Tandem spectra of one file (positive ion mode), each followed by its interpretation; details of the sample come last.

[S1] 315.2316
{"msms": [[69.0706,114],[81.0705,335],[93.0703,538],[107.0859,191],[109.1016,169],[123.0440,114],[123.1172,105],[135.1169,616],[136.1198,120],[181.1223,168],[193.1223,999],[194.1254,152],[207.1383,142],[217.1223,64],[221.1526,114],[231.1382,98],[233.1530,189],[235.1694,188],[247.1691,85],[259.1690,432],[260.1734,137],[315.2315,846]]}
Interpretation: Fragments: 193.1223 C12H17O2+, 135.1169 C10H15+, 93.0703 C7H9+. C21H31O2+; most likely C21H30O2 as [M+H]+. No structure assigned. (p = 0.95). Observed at 38.2 min.
Candidates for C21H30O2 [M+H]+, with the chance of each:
  0.21 delta9-Tetrahydrocannabinol, CCCCCc1cc(O)c2c(c1)OC(C)(C)C1CCC(C)=CC21
  0.19 Cannabidiol, C=C(C)C1CCC(C)=CC1c1c(O)cc(CCCCC)cc1O
  0.04 Isotetrahydrocannabinol, C=C(C)C1CCC2(C)CC1c1c(O)cc(CCCCC)cc1O2
  0.04 C=C(C)C1CCC=C(C)C1c1c(O)cc(CCCCC)cc1O
  0.04 CC=CC1CCC(C)=CC1c1c(O)cc(CCCCC)cc1O
  0.48 other

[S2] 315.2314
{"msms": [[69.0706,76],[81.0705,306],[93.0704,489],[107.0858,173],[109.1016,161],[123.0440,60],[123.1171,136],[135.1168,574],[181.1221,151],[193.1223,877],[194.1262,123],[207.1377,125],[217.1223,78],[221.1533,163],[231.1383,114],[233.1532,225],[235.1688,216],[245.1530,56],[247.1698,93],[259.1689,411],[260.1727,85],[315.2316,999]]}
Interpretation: Assigned ions: 259.1689 C17H23O2+, 193.1223 C12H17O2+, 135.1168 C10H15+, 93.0704 C7H9+. C21H31O2+; most likely C21H30O2 as [M+H]+. No structure assigned. (p = 0.95). Observed at 38.1 min.
Candidates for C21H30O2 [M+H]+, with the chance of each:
  0.21 delta9-Tetrahydrocannabinol, CCCCCc1cc(O)c2c(c1)OC(C)(C)C1CCC(C)=CC21
  0.19 Cannabidiol, C=C(C)C1CCC(C)=CC1c1c(O)cc(CCCCC)cc1O
  0.04 Isotetrahydrocannabinol, C=C(C)C1CCC2(C)CC1c1c(O)cc(CCCCC)cc1O2
  0.04 C=C(C)C1CCC=C(C)C1c1c(O)cc(CCCCC)cc1O
  0.04 CC=CC1CCC(C)=CC1c1c(O)cc(CCCCC)cc1O
  0.48 other

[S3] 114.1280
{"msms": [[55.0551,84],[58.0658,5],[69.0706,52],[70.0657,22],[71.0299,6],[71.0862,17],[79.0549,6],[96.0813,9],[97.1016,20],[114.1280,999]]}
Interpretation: Fragment formulas: 70.0657 C4H8N+, 69.0706 C5H9+, 55.0551 C4H7+. C7H16N+; most likely C7H15N as [M+H]+. No structure assigned. (p = 0.99). Observed at 38.2 min.
Candidates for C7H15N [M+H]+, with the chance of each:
  0.10 Azocane, C1CCCNCCC1
  0.04 2,6-Dimethylpiperidine, CC1CCCC(C)N1
  0.03 hept-6-en-1-amine, C=CCCCCCN
  0.03 N-ethenyl-3-methylbutan-1-amine, C=CNCCC(C)C
  0.80 other

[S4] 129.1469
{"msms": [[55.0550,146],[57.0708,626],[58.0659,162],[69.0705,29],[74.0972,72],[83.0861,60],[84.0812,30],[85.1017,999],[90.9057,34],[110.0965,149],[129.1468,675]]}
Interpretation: Not annotated. Observed at 38.1 min.

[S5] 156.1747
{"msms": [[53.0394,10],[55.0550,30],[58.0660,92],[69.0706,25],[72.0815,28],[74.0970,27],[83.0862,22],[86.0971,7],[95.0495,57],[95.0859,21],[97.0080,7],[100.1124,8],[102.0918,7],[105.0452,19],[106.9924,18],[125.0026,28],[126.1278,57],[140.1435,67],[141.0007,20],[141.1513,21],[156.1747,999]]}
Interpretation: Assigned ions: 140.1435 C9H18N+, 126.1278 C8H16N+, 58.0660 C3H8N+, 55.0550 C4H7+. Composition C10H22N+; not identified further. (p = 1.00). Observed at 38.1 min.
Candidates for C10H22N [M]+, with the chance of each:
  0.10 1,1,4,4-tetramethylazepan-1-ium, CC1(C)CCC[N+](C)(C)CC1
  0.04 1,1,2,2,3,3-hexamethylpyrrolidin-1-ium, CC1(C)CC[N+](C)(C)C1(C)C
  0.86 other

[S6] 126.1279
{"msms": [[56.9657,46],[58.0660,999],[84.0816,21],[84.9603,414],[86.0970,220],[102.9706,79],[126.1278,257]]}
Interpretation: Composition C8H16N+; not identified further. May be an in-source fragment. (p = 0.97). Observed at 38.3 min.

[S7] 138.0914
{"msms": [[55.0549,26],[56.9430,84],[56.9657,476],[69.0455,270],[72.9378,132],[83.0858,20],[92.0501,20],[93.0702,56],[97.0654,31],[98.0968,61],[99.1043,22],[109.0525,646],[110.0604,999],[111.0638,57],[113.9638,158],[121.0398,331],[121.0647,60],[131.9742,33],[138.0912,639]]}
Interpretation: C8H12NO+; most likely C8H11NO as [M+H]+. No structure assigned. (p = 0.94). Observed at 38.2 min.
Candidates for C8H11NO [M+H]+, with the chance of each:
  0.10 4-(ethylamino)phenol, CCNc1ccc(O)cc1
  0.90 other

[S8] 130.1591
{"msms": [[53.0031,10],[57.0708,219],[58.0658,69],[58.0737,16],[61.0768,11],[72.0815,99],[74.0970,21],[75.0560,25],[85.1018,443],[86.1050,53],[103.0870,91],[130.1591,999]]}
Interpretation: Peaks explained: 85.1018 C6H13+, 72.0815 C4H10N+, 57.0708 C4H9+. Composition C8H20N+; not identified further. (p = 0.97). Observed at 38.3 min.

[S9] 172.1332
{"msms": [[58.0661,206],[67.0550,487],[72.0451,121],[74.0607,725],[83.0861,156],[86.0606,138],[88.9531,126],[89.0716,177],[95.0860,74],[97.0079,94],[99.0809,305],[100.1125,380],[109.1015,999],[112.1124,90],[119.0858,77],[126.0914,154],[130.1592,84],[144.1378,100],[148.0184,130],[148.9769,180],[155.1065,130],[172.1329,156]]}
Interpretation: Peaks explained: 109.1015 C8H13+, 99.0809 C6H11O+, 83.0861 C6H11+, 67.0550 C5H7+. Composition C9H18NO2+; not identified further. (p = 1.00). Observed at 38.3 min.

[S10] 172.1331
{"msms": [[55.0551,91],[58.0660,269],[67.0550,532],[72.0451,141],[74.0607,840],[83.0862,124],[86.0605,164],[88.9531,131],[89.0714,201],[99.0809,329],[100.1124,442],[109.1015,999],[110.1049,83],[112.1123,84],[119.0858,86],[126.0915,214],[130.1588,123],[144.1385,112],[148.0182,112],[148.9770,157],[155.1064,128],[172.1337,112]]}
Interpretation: Peaks explained: 109.1015 C8H13+, 67.0550 C5H7+. Composition C9H18NO2+; not identified further. (p = 1.00). Observed at 38.1 min.

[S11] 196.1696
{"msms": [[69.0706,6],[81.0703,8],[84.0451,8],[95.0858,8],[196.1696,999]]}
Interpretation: Peaks explained: 95.0858 C7H11+, 81.0703 C6H9+. C12H22NO+; most likely C12H21NO as [M+H]+. No structure assigned. (p = 0.91). Observed at 38.2 min.
Candidates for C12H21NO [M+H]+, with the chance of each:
  0.10 Cornifronin A, CCCCC(C)C=C(C)C=CC(N)=O
  0.03 1-azacyclotridec-3-en-2-one, O=C1C=CCCCCCCCCCN1
  0.87 other

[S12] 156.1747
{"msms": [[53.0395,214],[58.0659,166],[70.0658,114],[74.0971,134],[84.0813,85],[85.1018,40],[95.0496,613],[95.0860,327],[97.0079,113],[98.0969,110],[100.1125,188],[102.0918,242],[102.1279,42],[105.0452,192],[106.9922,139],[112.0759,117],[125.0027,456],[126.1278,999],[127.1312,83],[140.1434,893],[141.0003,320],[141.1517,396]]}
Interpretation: Fragments: 140.1434 C9H18N+, 126.1278 C8H16N+, 100.1125 C6H14N+, 74.0971 C4H12N+, 58.0659 C3H8N+, 53.0395 C4H5+. Composition C10H22N+; not identified further. (p = 0.98). Observed at 38.2 min.

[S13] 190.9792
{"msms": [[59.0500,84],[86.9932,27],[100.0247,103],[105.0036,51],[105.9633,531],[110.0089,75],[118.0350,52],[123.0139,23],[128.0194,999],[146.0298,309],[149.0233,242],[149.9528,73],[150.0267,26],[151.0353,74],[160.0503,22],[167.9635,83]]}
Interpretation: No confident match or formula. Observed at 38.1 min.

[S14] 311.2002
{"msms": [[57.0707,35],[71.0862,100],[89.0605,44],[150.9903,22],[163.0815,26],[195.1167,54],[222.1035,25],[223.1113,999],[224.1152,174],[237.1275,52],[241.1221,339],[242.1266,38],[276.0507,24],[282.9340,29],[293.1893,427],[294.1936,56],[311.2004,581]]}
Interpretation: Peaks explained: 293.1893 C21H25O+, 241.1221 C16H17O2+, 223.1113 C16H15O+, 71.0862 C5H11+. [M+H]+ of C21H26O2: Cannabinol, CCCCCc1cc(O)c2c(c1)OC(C)(C)c1ccc(C)cc1-2, or an isomer much like it. Likely class: Benzopyrans. (p = 0.99). Observed at 38.2 min.
Candidates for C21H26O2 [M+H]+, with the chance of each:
  0.37 Cannabinol, CCCCCc1cc(O)c2c(c1)OC(C)(C)c1ccc(C)cc1-2
  0.05 Cannabinodiol, C=C(C)c1ccc(C)cc1-c1c(O)cc(CCCCC)cc1O
  0.04 6,6,10-trimethyl-3-pentylbenzo[c]chromen-1-ol, CCCCCc1cc(O)c2c(c1)OC(C)(C)c1cccc(C)c1-2
  0.54 other

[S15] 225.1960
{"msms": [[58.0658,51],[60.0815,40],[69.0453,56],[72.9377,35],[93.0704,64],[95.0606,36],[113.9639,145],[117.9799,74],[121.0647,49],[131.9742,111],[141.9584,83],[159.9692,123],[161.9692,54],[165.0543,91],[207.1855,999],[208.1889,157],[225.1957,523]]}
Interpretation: Fragments: 207.1855 C13H23N2+, 93.0704 C7H9+. C13H25N2O+; most likely C13H24N2O as [M+H]+. No structure assigned. (p = 0.93). Observed at 38.1 min.
Candidates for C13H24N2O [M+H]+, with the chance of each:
  0.36 1-(1H-imidazol-2-yl)decan-1-ol, CCCCCCCCCC(O)c1ncc[nH]1
  0.12 1-(1H-imidazol-2-yl)decan-2-ol, CCCCCCCCC(O)Cc1ncc[nH]1
  0.04 CCCCCCCCCC(O)c1cnc[nH]1 (in silico)
  0.48 other

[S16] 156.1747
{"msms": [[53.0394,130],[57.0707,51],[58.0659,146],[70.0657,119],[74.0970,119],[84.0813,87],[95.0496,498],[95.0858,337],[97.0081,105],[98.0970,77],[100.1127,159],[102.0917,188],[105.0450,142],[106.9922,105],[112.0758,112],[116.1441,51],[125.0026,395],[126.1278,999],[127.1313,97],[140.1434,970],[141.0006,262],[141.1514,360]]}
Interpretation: Fragments: 140.1434 C9H18N+, 126.1278 C8H16N+, 100.1127 C6H14N+. Composition C10H22N+; not identified further. (p = 0.98). Observed at 38.1 min.

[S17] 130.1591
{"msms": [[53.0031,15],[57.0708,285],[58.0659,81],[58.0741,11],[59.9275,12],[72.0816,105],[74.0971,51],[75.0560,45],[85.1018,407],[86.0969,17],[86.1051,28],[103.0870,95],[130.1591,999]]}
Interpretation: Fragments: 85.1018 C6H13+, 57.0708 C4H9+. Composition C8H20N+; not identified further. (p = 0.97). Observed at 38.1 min.

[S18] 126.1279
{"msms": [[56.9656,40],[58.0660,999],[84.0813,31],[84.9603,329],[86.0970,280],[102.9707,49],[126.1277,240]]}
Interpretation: Composition C8H16N+; not identified further. May be an in-source fragment. (p = 0.98). Observed at 38.1 min.

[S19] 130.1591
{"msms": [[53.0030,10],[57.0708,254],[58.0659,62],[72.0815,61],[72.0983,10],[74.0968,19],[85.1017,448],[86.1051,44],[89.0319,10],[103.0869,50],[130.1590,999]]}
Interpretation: Peaks explained: 85.1017 C6H13+, 72.0815 C4H10N+, 58.0659 C3H8N+, 57.0708 C4H9+. Composition C8H20N+; not identified further. Likely class: Organonitrogen compounds. (p = 0.97). Observed at 38.2 min.

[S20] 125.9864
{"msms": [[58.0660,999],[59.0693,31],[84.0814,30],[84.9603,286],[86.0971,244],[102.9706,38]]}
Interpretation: Not annotated. Observed at 38.0 min.

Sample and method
Species named by the depositors: Water
Sample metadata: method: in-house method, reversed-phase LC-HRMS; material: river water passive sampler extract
Keywords: Network
Accession: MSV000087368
